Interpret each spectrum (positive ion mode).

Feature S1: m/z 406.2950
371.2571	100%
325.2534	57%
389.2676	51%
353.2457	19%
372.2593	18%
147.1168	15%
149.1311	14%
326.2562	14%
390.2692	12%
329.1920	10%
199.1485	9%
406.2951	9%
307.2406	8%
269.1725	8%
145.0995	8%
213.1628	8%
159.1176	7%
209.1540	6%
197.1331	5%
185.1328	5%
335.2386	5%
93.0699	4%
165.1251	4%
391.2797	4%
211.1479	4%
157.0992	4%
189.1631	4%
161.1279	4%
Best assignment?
Likely formula C24H36O4 ([M+NH4]+, ion C24H40NO4+). Likely class: Steroids and steroid derivatives. RT 5.1 min.
Possible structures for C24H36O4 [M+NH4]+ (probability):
  3,12-Diketocholanic acid, CC(CCC(=O)O)C1CCC2C3CCC4CC(=O)CCC4(C)C3CC(=O)C12C (40%)
  3,7-Diketocholanic acid, CC(CCC(=O)O)C1CCC2C3C(=O)CC4CC(=O)CCC4(C)C3CCC12C (3%)
  something else (57%)
Peak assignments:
  406.2951: C24H40NO4+ precursor
  389.2676: C24H37O4+
  371.2571: C24H35O3+
  353.2457: C24H33O2+
  307.2406: C23H31+
  269.1725: C15H25O4+
  213.1628: C16H21+
  211.1479: C16H19+
  165.1251: C11H17O+
  157.0992: C12H13+
  149.1311: C11H17+
  145.0995: C11H13+
  93.0699: C7H9+

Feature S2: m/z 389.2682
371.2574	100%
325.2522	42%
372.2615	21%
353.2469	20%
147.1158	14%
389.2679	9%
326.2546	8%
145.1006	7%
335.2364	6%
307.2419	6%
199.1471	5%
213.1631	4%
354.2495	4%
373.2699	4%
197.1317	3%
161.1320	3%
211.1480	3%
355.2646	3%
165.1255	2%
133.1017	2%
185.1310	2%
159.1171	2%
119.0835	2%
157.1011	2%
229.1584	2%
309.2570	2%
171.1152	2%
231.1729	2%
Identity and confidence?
The ion is C24H37O4+. RT 5.1 min.
Peak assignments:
  389.2679: C24H37O4+ precursor
  371.2574: C24H35O3+
  353.2469: C24H33O2+
  335.2364: C24H31O+
  325.2522: C23H33O+
  213.1631: C16H21+
  199.1471: C15H19+
  147.1158: C11H15+
  145.1006: C11H13+

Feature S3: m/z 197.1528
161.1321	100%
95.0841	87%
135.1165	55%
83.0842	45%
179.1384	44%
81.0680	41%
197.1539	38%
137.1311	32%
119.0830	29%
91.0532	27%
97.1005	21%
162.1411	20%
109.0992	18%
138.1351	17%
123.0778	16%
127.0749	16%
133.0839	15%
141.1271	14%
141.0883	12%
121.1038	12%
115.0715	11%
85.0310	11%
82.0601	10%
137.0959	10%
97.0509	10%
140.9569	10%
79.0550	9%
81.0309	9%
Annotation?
The ion is C12H21O2+. RT 5.1 min.
Peak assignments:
  197.1539: C12H21O2+ precursor
  161.1321: C12H17+
  141.1271: C9H17O+
  137.1311: C10H17+
  137.0959: C9H13O+
  135.1165: C10H15+
  127.0749: C7H11O2+
  109.0992: C8H13+
  97.1005: C7H13+
  95.0841: C7H11+
  91.0532: C7H7+
  83.0842: C6H11+

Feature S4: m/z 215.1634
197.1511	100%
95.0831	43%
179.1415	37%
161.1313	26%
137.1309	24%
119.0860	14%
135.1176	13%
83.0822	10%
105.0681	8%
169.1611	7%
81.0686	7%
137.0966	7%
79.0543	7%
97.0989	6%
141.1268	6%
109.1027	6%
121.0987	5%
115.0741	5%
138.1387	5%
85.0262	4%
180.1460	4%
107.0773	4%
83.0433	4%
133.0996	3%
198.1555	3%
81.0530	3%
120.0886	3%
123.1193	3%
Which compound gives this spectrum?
Likely formula C12H22O3 ([M+H]+, ion C12H23O3+). RT 5.2 min.
Peak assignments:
  197.1511: C12H21O2+
  179.1415: C12H19O+
  161.1313: C12H17+
  141.1268: C9H17O+
  137.1309: C10H17+
  115.0741: C6H11O2+
  105.0681: C8H9+
  81.0686: C6H9+
  79.0543: C6H7+

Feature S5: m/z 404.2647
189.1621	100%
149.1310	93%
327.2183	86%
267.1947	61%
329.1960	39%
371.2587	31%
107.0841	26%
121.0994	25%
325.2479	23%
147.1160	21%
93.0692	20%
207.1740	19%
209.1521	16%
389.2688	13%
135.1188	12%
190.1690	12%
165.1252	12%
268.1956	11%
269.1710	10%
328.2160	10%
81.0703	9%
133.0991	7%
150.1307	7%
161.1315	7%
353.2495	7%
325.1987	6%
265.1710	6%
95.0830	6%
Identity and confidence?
Likely formula C20H34O7 ([M+NH4]+, ion C20H38NO7+). RT 5.2 min.
Peak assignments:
  325.1987: C18H29O5+
  269.1710: C15H25O4+
  267.1947: C16H27O3+
  209.1521: C13H21O2+
  207.1740: C14H23O+
  190.1690: C14H22+•
  189.1621: C14H21+
  165.1252: C11H17O+
  161.1315: C12H17+
  149.1310: C11H17+
  147.1160: C11H15+
  133.0991: C10H13+
  121.0994: C9H13+
  107.0841: C8H11+
  93.0692: C7H9+
  81.0703: C6H9+

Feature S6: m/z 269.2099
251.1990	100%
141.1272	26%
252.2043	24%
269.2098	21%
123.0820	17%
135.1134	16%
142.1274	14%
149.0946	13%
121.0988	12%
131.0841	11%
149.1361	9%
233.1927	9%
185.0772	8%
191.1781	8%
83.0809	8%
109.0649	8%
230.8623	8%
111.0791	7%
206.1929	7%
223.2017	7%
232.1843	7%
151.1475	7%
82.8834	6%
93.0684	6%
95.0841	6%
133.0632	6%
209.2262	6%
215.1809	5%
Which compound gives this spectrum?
The ion is C16H29O3+. RT 5.2 min.
Peak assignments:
  269.2098: C16H29O3+ precursor
  251.1990: C16H27O2+
  191.1781: C14H23+
  151.1475: C11H19+
  141.1272: C9H17O+
  133.0632: C9H9O+
  131.0841: C10H11+
  111.0791: C7H11O+
  109.0649: C7H9O+
  95.0841: C7H11+
  93.0684: C7H9+

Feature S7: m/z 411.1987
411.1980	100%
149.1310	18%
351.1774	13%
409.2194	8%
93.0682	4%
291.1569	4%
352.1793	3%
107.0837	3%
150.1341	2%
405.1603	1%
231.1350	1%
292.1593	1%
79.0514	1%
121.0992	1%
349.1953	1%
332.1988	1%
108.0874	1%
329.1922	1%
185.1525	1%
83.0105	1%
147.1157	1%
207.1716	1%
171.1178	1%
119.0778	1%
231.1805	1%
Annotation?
Likely formula C19H32O8 ([M+Na]+, ion C19H32NaO8+). Likely class: Carboxylic acids and derivatives. RT 5.2 min.
Peak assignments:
  411.1980: C19H32NaO8+ precursor
  351.1774: C19H27O6+
  349.1953: C18H30NaO5+
  291.1569: C17H23O4+
  231.1350: C13H20NaO2+
  149.1310: C11H17+
  121.0992: C9H13+
  107.0837: C8H11+
  93.0682: C7H9+

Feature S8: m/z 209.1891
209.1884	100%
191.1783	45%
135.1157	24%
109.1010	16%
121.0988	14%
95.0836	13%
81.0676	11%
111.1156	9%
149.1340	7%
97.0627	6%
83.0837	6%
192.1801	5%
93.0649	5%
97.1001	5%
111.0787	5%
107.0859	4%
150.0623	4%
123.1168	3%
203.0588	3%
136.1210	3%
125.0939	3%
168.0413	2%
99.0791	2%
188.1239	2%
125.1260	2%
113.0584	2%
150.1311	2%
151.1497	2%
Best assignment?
The ion is C14H25O+. RT 5.3 min.
Peak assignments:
  209.1884: C14H25O+ precursor
  191.1783: C14H23+
  135.1157: C10H15+
  125.0939: C8H13O+
  123.1168: C9H15+
  111.1156: C8H15+
  111.0787: C7H11O+
  109.1010: C8H13+
  99.0791: C6H11O+
  97.1001: C7H13+
  95.0836: C7H11+

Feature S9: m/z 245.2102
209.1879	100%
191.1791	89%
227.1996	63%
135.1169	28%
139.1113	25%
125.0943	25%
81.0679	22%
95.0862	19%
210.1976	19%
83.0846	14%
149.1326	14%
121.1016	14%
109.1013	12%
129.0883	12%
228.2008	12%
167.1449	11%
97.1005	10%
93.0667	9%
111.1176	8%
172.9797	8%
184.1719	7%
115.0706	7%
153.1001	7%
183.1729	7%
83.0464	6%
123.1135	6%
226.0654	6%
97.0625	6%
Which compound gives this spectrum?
The ion is C14H29O3+. Another ion of the same compound would help confirm this. RT 5.3 min.
Peak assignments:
  227.1996: C14H27O2+
  209.1879: C14H25O+
  191.1791: C14H23+
  183.1729: C12H23O+
  125.0943: C8H13O+
  109.1013: C8H13+
  97.1005: C7H13+
  83.0846: C6H11+

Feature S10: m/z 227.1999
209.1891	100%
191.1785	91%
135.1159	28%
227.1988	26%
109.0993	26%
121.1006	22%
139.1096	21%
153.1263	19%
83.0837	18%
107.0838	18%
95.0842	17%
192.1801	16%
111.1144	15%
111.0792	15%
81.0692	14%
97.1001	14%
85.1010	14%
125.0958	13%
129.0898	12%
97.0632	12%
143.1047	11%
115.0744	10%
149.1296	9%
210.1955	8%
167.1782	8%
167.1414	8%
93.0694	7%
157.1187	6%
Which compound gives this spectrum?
The ion is C14H27O2+. RT 5.3 min.
Peak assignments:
  227.1988: C14H27O2+ precursor
  209.1891: C14H25O+
  191.1785: C14H23+
  167.1782: C12H23+
  167.1414: C11H19O+
  153.1263: C10H17O+
  143.1047: C8H15O2+
  139.1096: C9H15O+
  129.0898: C7H13O2+
  125.0958: C8H13O+
  121.1006: C9H13+
  115.0744: C6H11O2+
  111.0792: C7H11O+
  109.0993: C8H13+
  107.0838: C8H11+
  97.1001: C7H13+
  97.0632: C6H9O+
  95.0842: C7H11+
  93.0694: C7H9+
  85.1010: C6H13+
  83.0837: C6H11+
  81.0692: C6H9+

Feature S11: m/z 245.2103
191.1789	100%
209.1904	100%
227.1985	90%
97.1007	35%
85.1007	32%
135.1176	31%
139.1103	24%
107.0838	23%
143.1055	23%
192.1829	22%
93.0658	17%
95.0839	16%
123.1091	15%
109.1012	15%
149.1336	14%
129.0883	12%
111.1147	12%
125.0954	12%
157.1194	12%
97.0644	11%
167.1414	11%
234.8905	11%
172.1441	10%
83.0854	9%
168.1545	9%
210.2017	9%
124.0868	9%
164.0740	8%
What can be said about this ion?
The ion is C14H29O3+. Another ion of the same compound would help confirm this. RT 5.3 min.
Peak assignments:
  227.1985: C14H27O2+
  191.1789: C14H23+
  167.1414: C11H19O+
  143.1055: C8H15O2+
  125.0954: C8H13O+
  109.1012: C8H13+
  107.0838: C8H11+
  97.1007: C7H13+
  97.0644: C6H9O+
  95.0839: C7H11+
  85.1007: C6H13+
  83.0854: C6H11+

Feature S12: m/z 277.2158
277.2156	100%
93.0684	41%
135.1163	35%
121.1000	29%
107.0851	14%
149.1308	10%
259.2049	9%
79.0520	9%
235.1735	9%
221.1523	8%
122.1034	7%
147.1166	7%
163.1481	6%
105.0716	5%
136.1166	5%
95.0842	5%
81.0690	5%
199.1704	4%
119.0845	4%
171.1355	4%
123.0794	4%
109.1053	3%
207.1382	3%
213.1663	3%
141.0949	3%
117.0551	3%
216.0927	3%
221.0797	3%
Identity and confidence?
The ion is C18H29O2+. RT 5.5 min.
Peak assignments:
  277.2156: C18H29O2+ precursor
  259.2049: C18H27O+
  221.1523: C14H21O2+
  171.1355: C10H19O2+
  149.1308: C11H17+
  147.1166: C11H15+
  135.1163: C10H15+
  123.0794: C8H11O+
  121.1000: C9H13+
  119.0845: C9H11+
  107.0851: C8H11+
  95.0842: C7H11+
  93.0684: C7H9+
  81.0690: C6H9+

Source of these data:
Sample origin: Homo sapiens
MS platform: maXis impact HD
Material: stool (fecal swab)
Extract: 90% ethanol-water
Method: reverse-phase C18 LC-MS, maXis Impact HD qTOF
Title: American Gut Phase 1 - Metabolomics
Tags: human, stool, fecal, metabolome
MassIVE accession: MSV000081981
